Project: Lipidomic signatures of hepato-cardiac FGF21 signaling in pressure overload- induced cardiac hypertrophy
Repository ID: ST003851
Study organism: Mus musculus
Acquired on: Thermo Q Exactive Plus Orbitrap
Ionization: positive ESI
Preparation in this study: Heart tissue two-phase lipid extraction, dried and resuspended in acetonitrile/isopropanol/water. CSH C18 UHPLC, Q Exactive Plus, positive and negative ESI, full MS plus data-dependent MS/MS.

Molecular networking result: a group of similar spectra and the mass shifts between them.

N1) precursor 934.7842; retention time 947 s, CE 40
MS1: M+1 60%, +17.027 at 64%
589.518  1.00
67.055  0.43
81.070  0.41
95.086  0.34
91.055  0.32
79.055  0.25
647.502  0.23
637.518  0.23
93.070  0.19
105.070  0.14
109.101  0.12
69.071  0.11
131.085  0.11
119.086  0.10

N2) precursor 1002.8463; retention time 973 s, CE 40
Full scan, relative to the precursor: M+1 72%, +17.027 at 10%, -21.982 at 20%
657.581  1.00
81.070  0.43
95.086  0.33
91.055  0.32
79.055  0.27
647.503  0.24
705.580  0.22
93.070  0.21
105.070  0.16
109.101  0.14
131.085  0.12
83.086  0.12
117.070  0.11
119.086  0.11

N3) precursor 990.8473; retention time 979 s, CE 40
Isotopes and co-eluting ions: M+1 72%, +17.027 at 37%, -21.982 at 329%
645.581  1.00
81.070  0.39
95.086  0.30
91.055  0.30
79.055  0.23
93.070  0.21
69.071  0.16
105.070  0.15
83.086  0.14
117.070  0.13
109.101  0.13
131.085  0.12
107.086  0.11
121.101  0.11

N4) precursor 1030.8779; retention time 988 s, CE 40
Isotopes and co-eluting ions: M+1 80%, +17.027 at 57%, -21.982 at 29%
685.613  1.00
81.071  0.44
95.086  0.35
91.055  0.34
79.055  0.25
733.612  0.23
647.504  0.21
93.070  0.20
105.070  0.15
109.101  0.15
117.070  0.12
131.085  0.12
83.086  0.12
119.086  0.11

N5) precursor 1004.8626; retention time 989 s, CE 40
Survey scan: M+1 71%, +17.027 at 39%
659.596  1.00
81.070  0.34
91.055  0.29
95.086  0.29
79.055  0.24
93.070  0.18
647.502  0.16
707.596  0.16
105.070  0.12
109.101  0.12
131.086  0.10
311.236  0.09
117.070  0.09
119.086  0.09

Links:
N4 vs N2: delta m/z 28.032, +C2H4
N4 vs N5: delta m/z 26.015, +C2H2
N4 vs N1: delta m/z 96.094, +C7H12
N4 vs N3: delta m/z 40.031, +C3H4

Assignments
N4: Fragment formulas: 685.613 C45H81O4+, 95.086 C7H11+, 91.055 C7H7+, 81.071 C6H9+. Tentative composition C67H116NO6+.
N2: Lipid: TG 62:9 (C65H108O6, [M+NH4]+).
N5: Lipid: TG 62:8 (C65H110O6, [M+NH4]+).
N1: Level 3: TG 57:8 | C60H100O6 | [M+NH4]+.
N3: C64H112NO6+; most likely C64H108O6 as [M+NH4]+. No structure assigned. Class: Glycerolipids.
